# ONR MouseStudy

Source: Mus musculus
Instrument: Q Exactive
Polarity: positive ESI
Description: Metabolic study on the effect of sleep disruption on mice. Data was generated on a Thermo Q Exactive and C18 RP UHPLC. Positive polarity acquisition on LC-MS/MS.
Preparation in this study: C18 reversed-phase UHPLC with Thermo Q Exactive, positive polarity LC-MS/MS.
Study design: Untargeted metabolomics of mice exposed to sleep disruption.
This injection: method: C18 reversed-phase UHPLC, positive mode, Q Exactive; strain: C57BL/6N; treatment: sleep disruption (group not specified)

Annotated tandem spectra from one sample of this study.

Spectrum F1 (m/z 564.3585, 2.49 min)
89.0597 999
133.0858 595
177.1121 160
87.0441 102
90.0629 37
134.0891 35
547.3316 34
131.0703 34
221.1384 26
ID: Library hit: dodecaethylene glycol; C24H50O13; [M+NH4]+; C(COCCOCCOCCOCCO)OCCOCCOCCOCCOCCOCCOCCO. Class: Organooxygen compounds.
Peaks: 547.3316 C24H51O13+ (loss of NH3); 221.1384 C10H21O5+ (piece *CCOCCOCCOCCOCCO); 177.1121 C8H17O4+ (piece *CCOCCOCCOCCO); 133.0858 C6H13O3+ (piece *CCOCCOCCO); 131.0703 C6H11O3+; 89.0597 C4H9O2+ (piece *CCOCCO); 87.0441 C4H7O2+

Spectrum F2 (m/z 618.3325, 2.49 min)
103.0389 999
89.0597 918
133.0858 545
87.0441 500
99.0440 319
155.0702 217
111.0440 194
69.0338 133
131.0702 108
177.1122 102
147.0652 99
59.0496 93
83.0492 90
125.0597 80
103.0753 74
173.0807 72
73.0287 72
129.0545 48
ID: Likely formula C26H48O15 ([M+NH4]+, ion C26H52NO15+). Likely class: Furofurans.
Peaks: 177.1122 C8H17O4+; 173.0807 C8H13O4+; 155.0702 C8H11O3+; 147.0652 C6H11O4+; 133.0858 C6H13O3+; 131.0702 C6H11O3+; 129.0545 C6H9O3+; 125.0597 C7H9O2+; 111.0440 C6H7O2+; 103.0753 C5H11O2+; 103.0389 C4H7O3+; 99.0440 C5H7O2+; 89.0597 C4H9O2+; 87.0441 C4H7O2+; 83.0492 C5H7O+; 73.0287 C3H5O2+; 69.0338 C4H5O+; 59.0496 C3H7O+

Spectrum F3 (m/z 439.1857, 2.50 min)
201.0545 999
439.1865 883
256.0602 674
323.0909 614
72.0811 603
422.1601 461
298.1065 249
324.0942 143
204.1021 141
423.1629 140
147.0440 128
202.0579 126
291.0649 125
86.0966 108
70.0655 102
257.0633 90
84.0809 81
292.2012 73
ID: Tentative composition C24H27N2O6+.
Peaks: 439.1865 C24H27N2O6+ precursor; 422.1601 C24H24NO6+ (loss of NH3); 323.0909 C19H15O5+; 298.1065 C17H16NO4+; 291.0649 C18H11O4+; 256.0602 C14H10NO4+; 204.1021 C12H14NO2+; 201.0545 C12H9O3+; 147.0440 C9H7O2+; 86.0966 C5H12N+; 84.0809 C5H10N+; 72.0811 C4H10N+; 70.0655 C4H8N+

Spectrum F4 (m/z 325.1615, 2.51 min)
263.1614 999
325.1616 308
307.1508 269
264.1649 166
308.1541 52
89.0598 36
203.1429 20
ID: Likely formula C15H26O6 ([M+Na]+, ion C15H26NaO6+).
Peaks: 325.1616 C15H26NaO6+ precursor; 307.1508 C15H24NaO5+ (loss of H2O); 263.1614 C14H24NaO3+ (loss of CH2O3)

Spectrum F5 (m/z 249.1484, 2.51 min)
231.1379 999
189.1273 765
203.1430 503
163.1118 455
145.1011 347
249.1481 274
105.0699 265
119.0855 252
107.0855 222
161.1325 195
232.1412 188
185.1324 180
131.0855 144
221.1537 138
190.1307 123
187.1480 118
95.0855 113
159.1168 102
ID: Ion formula C15H21O3+; adduct and structure open. Likely class: Prenol lipids.
Peaks: 249.1481 C15H21O3+ precursor; 231.1379 C15H19O2+ (loss of H2O); 221.1537 C14H21O2+ (loss of CO); 203.1430 C14H19O+ (loss of CH2O2); 189.1273 C13H17O+ (loss of C2H4O2); 187.1480 C14H19+ (loss of CH2O3); 185.1324 C14H17+ (loss of CH2O2 + H2O); 163.1118 C11H15O+ (loss of C4H6O2); 161.1325 C12H17+ (loss of C3H4O3); 159.1168 C12H15+ (loss of C3H6O3); 145.1011 C11H13+; 131.0855 C10H11+; 119.0855 C9H11+; 107.0855 C8H11+; 105.0699 C8H9+; 95.0855 C7H11+

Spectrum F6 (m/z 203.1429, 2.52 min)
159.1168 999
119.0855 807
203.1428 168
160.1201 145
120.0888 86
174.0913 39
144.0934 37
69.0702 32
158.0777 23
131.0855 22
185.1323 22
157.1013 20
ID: Ion formula C14H19O+; adduct and structure open.
Peaks: 203.1428 C14H19O+ precursor; 159.1168 C12H15+ (loss of C2H4O); 119.0855 C9H11+ (loss of C5H8O)

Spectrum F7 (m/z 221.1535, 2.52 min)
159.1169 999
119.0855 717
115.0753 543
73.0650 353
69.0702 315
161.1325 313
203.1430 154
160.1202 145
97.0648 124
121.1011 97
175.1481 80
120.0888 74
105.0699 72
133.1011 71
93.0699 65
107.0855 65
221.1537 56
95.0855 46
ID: Ion formula C14H21O2+; adduct and structure open.
Peaks: 221.1537 C14H21O2+ precursor; 203.1430 C14H19O+ (loss of H2O); 175.1481 C13H19+ (loss of CH2O2); 161.1325 C12H17+ (loss of C2H4O2); 159.1169 C12H15+ (loss of C2H6O2); 133.1011 C10H13+ (loss of C4H8O2); 121.1011 C9H13+; 119.0855 C9H11+; 115.0753 C6H11O2+; 107.0855 C8H11+; 105.0699 C8H9+; 97.0648 C6H9O+; 95.0855 C7H11+; 93.0699 C7H9+; 73.0650 C4H9O+; 69.0702 C5H9+

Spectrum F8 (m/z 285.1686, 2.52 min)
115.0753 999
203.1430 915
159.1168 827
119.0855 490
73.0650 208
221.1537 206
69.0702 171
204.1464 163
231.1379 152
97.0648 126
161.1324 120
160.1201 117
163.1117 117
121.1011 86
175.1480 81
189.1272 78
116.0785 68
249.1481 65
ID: Ion formula C15H25O5+; adduct and structure open.
Peaks: 249.1481 C15H21O3+ (loss of 2 H2O); 231.1379 C15H19O2+ (loss of 3 H2O); 221.1537 C14H21O2+ (loss of CH2O2 + H2O); 203.1430 C14H19O+ (loss of CH6O4); 189.1272 C13H17O+ (loss of C2H8O4); 175.1480 C13H19+; 163.1117 C11H15O+; 161.1324 C12H17+; 159.1168 C12H15+; 121.1011 C9H13+; 119.0855 C9H11+; 115.0753 C6H11O2+; 97.0648 C6H9O+; 73.0650 C4H9O+; 69.0702 C5H9+

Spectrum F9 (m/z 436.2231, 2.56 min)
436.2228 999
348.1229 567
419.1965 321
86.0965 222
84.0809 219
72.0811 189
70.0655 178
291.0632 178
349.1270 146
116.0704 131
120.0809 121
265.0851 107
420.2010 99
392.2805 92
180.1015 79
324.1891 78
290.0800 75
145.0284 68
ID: Likely formula C25H29N3O4 ([M+H]+, ion C25H30N3O4+).
Peaks: 436.2228 C25H30N3O4+ precursor; 419.1965 C25H27N2O4+ (loss of NH3); 348.1229 C21H18NO4+ (loss of C4H12N2); 291.0632 C16H9N3O3+•; 290.0800 C18H12NO3+; 265.0851 C17H13O3+; 180.1015 C10H14NO2+; 145.0284 C9H5O2+; 120.0809 C8H10N+; 116.0704 C5H10NO2+; 86.0965 C5H12N+; 84.0809 C5H10N+; 72.0811 C4H10N+; 70.0655 C4H8N+
Candidates for C25H29N3O4 [M+H]+, with the chance of each: Cadabicine, O=C1C=Cc2ccc(O)c(c2)Oc2ccc(cc2)C=CC(=O)NCCCNCCCCN1 22%; O=C1C=Cc2ccc(cc2)Oc2cc(ccc2O)C=CC(=O)NCCCNCCCCN1 (in silico) 6%; something else 72%

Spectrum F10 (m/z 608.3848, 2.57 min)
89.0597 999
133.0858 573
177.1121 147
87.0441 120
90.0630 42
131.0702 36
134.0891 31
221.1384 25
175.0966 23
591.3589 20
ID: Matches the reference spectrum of HO-PEG13-OH. Formula C26H54O14, ion [M+NH4]+, structure OCCOCCOCCOCCOCCOCCOCCOCCOCCOCCOCCOCCOCCO.
Peaks: 221.1384 C10H21O5+ (piece *CCOCCOCCOCCOCCO); 177.1121 C8H17O4+ (piece *CCOCCOCCOCCO); 133.0858 C6H13O3+ (piece *CCOCCOCCO); 89.0597 C4H9O2+ (piece *CCOCCO); 87.0441 C4H7O2+

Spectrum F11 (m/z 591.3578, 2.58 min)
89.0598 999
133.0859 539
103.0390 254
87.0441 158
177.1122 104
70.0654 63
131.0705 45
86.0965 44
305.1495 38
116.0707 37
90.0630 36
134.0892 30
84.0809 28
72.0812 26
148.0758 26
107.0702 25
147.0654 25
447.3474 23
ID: Tentative: HO-PEG13-OH (C26H54O14, [M+H]+), C(COCCO)OCCOCCOCCOCCOCCOCCOCCOCCOCCOCCOCCO, or a close isomer.
Peaks: 177.1122 C8H17O4+; 133.0859 C6H13O3+; 131.0705 C6H11O3+; 89.0598 C4H9O2+; 87.0441 C4H7O2+

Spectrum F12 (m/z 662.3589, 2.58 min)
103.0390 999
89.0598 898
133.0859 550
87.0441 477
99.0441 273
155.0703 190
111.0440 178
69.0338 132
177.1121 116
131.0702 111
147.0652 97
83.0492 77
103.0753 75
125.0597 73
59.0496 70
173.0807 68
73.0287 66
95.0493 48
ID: Likely formula C28H52O16 ([M+NH4]+, ion C28H56NO16+).
Peaks: 177.1121 C8H17O4+; 173.0807 C8H13O4+; 155.0703 C8H11O3+; 147.0652 C6H11O4+; 133.0859 C6H13O3+; 131.0702 C6H11O3+; 125.0597 C7H9O2+; 111.0440 C6H7O2+; 103.0753 C5H11O2+; 103.0390 C4H7O3+; 99.0441 C5H7O2+; 95.0493 C6H7O+; 89.0598 C4H9O2+; 87.0441 C4H7O2+; 83.0492 C5H7O+; 73.0287 C3H5O2+; 69.0338 C4H5O+; 59.0496 C3H7O+

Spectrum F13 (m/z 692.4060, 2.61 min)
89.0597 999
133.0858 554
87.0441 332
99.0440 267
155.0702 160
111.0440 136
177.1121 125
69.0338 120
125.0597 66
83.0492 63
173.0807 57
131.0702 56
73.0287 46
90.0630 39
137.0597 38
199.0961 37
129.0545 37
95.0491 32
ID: Likely formula C30H58O16 ([M+NH4]+, ion C30H62NO16+).
Peaks: 177.1121 C8H17O4+; 173.0807 C8H13O4+; 155.0702 C8H11O3+; 133.0858 C6H13O3+; 131.0702 C6H11O3+; 125.0597 C7H9O2+; 111.0440 C6H7O2+; 99.0440 C5H7O2+; 89.0597 C4H9O2+; 87.0441 C4H7O2+; 83.0492 C5H7O+; 73.0287 C3H5O2+; 69.0338 C4H5O+

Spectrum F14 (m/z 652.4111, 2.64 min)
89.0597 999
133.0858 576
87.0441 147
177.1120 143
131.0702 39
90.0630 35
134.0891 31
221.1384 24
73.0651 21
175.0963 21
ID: C28H58O15, [M+NH4]+: HO-PEG14-OH or an isomer (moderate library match). OCCOCCOCCOCCOCCOCCOCCOCCOCCOCCOCCOCCOCCOCCO.
Peaks: 221.1384 C10H21O5+; 177.1120 C8H17O4+; 175.0963 C8H15O4+; 133.0858 C6H13O3+; 131.0702 C6H11O3+; 89.0597 C4H9O2+; 87.0441 C4H7O2+; 73.0651 C4H9O+

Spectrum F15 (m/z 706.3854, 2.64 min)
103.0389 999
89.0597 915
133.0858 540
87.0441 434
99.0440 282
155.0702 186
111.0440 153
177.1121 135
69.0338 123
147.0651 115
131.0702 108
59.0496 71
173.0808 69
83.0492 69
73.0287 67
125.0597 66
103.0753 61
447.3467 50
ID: Likely formula C30H56O17 ([M+NH4]+, ion C30H60NO17+).
Peaks: 447.3467 C28H47O4+; 177.1121 C8H17O4+; 173.0808 C8H13O4+; 155.0702 C8H11O3+; 147.0651 C6H11O4+; 133.0858 C6H13O3+; 131.0702 C6H11O3+; 125.0597 C7H9O2+; 111.0440 C6H7O2+; 103.0753 C5H11O2+; 103.0389 C4H7O3+; 99.0440 C5H7O2+; 89.0597 C4H9O2+; 87.0441 C4H7O2+; 83.0492 C5H7O+; 73.0287 C3H5O2+; 69.0338 C4H5O+; 59.0496 C3H7O+

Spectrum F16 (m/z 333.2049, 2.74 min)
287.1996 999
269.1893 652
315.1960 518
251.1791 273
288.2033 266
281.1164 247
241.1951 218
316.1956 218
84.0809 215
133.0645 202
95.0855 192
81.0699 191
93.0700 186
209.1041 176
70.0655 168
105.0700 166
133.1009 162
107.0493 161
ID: The ion is best explained as C20H29O4+.
Peaks: 315.1960 C20H27O3+ (loss of H2O); 287.1996 C19H27O2+ (loss of CH2O2); 269.1893 C19H25O+ (loss of CH2O2 + H2O); 251.1791 C19H23+ (loss of CH6O4); 241.1951 C18H25+ (loss of C2H4O4); 133.1009 C10H13+; 133.0645 C9H9O+; 107.0493 C7H7O+; 105.0700 C8H9+; 95.0855 C7H11+; 93.0700 C7H9+; 81.0699 C6H9+

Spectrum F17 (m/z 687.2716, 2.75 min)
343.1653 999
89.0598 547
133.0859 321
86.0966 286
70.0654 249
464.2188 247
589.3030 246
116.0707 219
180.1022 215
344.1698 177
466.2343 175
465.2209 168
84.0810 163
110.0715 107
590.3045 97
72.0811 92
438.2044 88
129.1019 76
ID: Best formula C30H46N4O10S2 as [M+H]+; not identified further.
Peaks: 466.2343 C27H36N3S2+; 438.2044 C21H32N3O5S+; 180.1022 C10H14NO2+; 133.0859 C6H13O3+; 129.1019 C6H13N2O+; 116.0707 C5H10NO2+; 110.0715 C5H8N3+; 89.0598 C4H9O2+; 86.0966 C5H12N+; 84.0810 C5H10N+; 72.0811 C4H10N+; 70.0654 C4H8N+

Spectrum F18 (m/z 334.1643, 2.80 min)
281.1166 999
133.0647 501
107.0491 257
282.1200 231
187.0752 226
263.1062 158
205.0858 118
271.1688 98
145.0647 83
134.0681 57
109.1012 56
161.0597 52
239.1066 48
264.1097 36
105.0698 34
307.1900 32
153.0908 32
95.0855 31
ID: Likely formula C18H20O5 ([M+NH4]+, ion C18H24NO5+).
Peaks: 281.1166 C18H17O3+ (loss of 2 H2O + NH3); 263.1062 C18H15O2+ (loss of H9NO3); 239.1066 C16H15O2+ (loss of C2H9NO3); 205.0858 C12H13O3+; 187.0752 C12H11O2+; 161.0597 C10H9O2+; 145.0647 C10H9O+; 133.0647 C9H9O+; 109.1012 C8H13+; 107.0491 C7H7O+

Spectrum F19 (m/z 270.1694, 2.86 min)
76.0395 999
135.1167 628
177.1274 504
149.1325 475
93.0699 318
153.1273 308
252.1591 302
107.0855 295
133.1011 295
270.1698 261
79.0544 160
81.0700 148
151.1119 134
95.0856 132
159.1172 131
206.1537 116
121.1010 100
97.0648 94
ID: Likely formula C14H23NO4 ([M+H]+, ion C14H24NO4+). Likely class: Carboxylic acids and derivatives.
Peaks: 270.1698 C14H24NO4+ precursor; 252.1591 C14H22NO3+ (loss of H2O); 206.1537 C13H20NO+ (loss of CH2O2 + H2O); 177.1274 C12H17O+ (loss of C2H7NO3); 159.1172 C12H15+; 153.1273 C10H17O+; 151.1119 C10H15O+; 149.1325 C11H17+; 135.1167 C10H15+; 133.1011 C10H13+; 121.1010 C9H13+; 107.0855 C8H11+; 97.0648 C6H9O+; 95.0856 C7H11+; 93.0699 C7H9+; 81.0700 C6H9+; 79.0544 C6H7+; 76.0395 C2H6NO2+
Candidates for C14H23NO4 [M+H]+, with the chance of each: CCCCCC1C(=O)CCC1CC(=O)NCC(=O)O (in silico) 12%; something else 88%

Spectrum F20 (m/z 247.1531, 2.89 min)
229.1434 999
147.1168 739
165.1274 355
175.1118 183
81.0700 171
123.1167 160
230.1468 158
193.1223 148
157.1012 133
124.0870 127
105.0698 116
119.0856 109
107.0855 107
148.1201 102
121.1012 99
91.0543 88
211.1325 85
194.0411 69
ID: Likely formula C12H22O5 ([M+H]+, ion C12H23O5+).
Peaks: 229.1434 C12H21O4+ (loss of H2O); 211.1325 C12H19O3+ (loss of 2 H2O); 193.1223 C12H17O2+ (loss of 3 H2O); 175.1118 C12H15O+ (loss of H8O4); 165.1274 C11H17O+ (loss of CH6O4); 157.1012 C12H13+ (loss of H10O5); 147.1168 C11H15+; 123.1167 C9H15+; 121.1012 C9H13+; 119.0856 C9H11+; 107.0855 C8H11+; 105.0698 C8H9+; 91.0543 C7H7+; 81.0700 C6H9+
Candidates for C12H22O5 [M+H]+, with the chance of each: 3-hydroxydodecanedioic acid, O=C(O)CCCCCCCCC(O)CC(=O)O 30%; 6-hydroxydodecanedioic acid, O=C(O)CCCCCC(O)CCCCC(=O)O 8%; 5-hydroxydodecanedioic acid, O=C(O)CCCCCCC(O)CCCC(=O)O 5%; something else 57%

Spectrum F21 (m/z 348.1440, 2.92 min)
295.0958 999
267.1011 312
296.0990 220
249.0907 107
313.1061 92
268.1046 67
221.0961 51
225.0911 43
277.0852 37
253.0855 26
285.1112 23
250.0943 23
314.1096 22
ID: Ion formula C18H22NO6+; adduct and structure open.
Peaks: 313.1061 C18H17O5+ (loss of H2O + NH3); 295.0958 C18H15O4+ (loss of 2 H2O + NH3); 267.1011 C17H15O3+ (loss of CH7NO3); 249.0907 C17H13O2+ (loss of CH9NO4); 225.0911 C15H13O2+; 221.0961 C16H13O+

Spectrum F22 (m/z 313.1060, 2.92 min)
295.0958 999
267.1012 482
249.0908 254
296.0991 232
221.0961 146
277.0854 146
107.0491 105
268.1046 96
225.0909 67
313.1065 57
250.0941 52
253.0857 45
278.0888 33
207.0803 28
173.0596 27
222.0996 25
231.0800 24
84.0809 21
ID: Likely formula C18H16O5 ([M+H]+, ion C18H17O5+).
Peaks: 313.1065 C18H17O5+ precursor; 295.0958 C18H15O4+ (loss of H2O); 277.0854 C18H13O3+ (loss of 2 H2O); 267.1012 C17H15O3+ (loss of CH2O2); 253.0857 C16H13O3+ (loss of C2H4O2); 249.0908 C17H13O2+ (loss of CH2O2 + H2O); 225.0909 C15H13O2+ (loss of C3H4O3); 221.0961 C16H13O+ (loss of C2H4O4); 107.0491 C7H7O+

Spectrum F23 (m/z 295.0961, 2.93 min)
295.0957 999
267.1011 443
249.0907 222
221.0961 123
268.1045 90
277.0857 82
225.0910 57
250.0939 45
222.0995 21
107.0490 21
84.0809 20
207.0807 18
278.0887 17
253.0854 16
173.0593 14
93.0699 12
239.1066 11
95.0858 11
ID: Ion formula C18H15O4+; adduct and structure open. Possibly an in-source product of F21.
Peaks: 295.0957 C18H15O4+ precursor; 277.0857 C18H13O3+ (loss of H2O); 267.1011 C17H15O3+ (loss of CO); 249.0907 C17H13O2+ (loss of CH2O2); 225.0910 C15H13O2+ (loss of C3H2O2); 221.0961 C16H13O+ (loss of C2H2O3); 107.0490 C7H7O+

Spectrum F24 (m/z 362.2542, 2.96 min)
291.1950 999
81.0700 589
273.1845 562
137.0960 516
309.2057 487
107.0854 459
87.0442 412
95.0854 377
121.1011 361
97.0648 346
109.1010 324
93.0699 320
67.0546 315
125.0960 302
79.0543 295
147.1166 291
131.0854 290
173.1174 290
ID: Ion formula C18H36NO6+; adduct and structure open.
Peaks: 309.2057 C18H29O4+ (loss of 2 H2O + NH3); 291.1950 C18H27O3+ (loss of H9NO3); 273.1845 C18H25O2+ (loss of H11NO4); 173.1174 C9H17O3+; 147.1166 C11H15+; 137.0960 C9H13O+; 131.0854 C10H11+; 125.0960 C8H13O+; 121.1011 C9H13+; 109.1010 C8H13+; 107.0854 C8H11+; 97.0648 C6H9O+; 95.0854 C7H11+; 93.0699 C7H9+; 87.0442 C4H7O2+; 81.0700 C6H9+; 79.0543 C6H7+; 67.0546 C5H7+

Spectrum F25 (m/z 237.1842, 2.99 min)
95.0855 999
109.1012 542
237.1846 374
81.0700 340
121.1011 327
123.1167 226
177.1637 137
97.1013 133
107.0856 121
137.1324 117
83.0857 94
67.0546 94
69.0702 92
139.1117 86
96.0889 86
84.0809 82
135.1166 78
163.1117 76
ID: Likely formula C15H24O2 ([M+H]+, ion C15H25O2+).
Peaks: 237.1846 C15H25O2+ precursor; 177.1637 C13H21+ (loss of C2H4O2); 163.1117 C11H15O+ (loss of C4H10O); 139.1117 C9H15O+ (loss of C6H10O); 137.1324 C10H17+; 135.1166 C10H15+; 123.1167 C9H15+; 121.1011 C9H13+; 109.1012 C8H13+; 107.0856 C8H11+; 97.1013 C7H13+; 95.0855 C7H11+; 83.0857 C6H11+; 81.0700 C6H9+; 69.0702 C5H9+; 67.0546 C5H7+

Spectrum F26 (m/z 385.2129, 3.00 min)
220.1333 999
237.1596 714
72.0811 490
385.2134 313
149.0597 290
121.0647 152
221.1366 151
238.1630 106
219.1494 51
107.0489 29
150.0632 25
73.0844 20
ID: Ion formula C22H29N2O4+; adduct and structure open.
Peaks: 385.2134 C22H29N2O4+ precursor; 237.1596 C13H21N2O2+; 220.1333 C13H18NO2+; 219.1494 C13H19N2O+; 149.0597 C9H9O2+; 121.0647 C8H9O+; 72.0811 C4H10N+

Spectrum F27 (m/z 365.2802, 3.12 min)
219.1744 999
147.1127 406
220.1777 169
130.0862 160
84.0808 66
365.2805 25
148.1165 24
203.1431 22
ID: Likely formula C21H36N2O3 ([M+H]+, ion C21H37N2O3+). Likely class: Carboxylic acids and derivatives.
Peaks: 365.2805 C21H37N2O3+ precursor; 219.1744 C15H23O+; 147.1127 C6H15N2O2+; 130.0862 C6H12NO2+; 84.0808 C5H10N+
Candidates for C21H36N2O3 [M+H]+, with the chance of each: CC(C)(C)c1cc(CNCCCCC(N)C(=O)O)cc(C(C)(C)C)c1O (in silico) 20%; something else 80%

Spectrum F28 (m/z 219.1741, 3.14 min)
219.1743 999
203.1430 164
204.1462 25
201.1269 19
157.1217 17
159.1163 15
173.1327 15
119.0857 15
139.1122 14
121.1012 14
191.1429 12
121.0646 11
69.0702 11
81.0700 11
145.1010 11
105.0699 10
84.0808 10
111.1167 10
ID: Ion formula C15H23O+; adduct and structure open.
Peaks: 219.1743 C15H23O+ precursor; 203.1430 C14H19O+ (loss of CH4); 191.1429 C13H19O+ (loss of C2H4); 173.1327 C13H17+ (loss of C2H6O); 159.1163 C12H15+ (loss of C3H8O); 145.1010 C11H13+ (loss of C4H10O); 139.1122 C9H15O+ (loss of C6H8); 121.1012 C9H13+ (loss of C6H10O); 121.0646 C8H9O+ (loss of C7H14); 119.0857 C9H11+; 111.1167 C8H15+; 105.0699 C8H9+; 81.0700 C6H9+; 69.0702 C5H9+

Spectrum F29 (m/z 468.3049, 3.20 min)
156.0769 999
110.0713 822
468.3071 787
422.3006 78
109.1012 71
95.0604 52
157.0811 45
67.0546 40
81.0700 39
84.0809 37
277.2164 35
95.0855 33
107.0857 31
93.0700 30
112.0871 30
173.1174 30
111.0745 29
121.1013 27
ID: Likely formula C24H41N3O6 ([M+H]+, ion C24H42N3O6+). Likely class: Carboxylic acids and derivatives.
Peaks: 468.3071 C24H42N3O6+ precursor; 422.3006 C23H40N3O4+ (loss of CH2O2); 156.0769 C6H10N3O2+; 110.0713 C5H8N3+; 109.1012 C8H13+; 95.0604 C5H7N2+; 67.0546 C5H7+
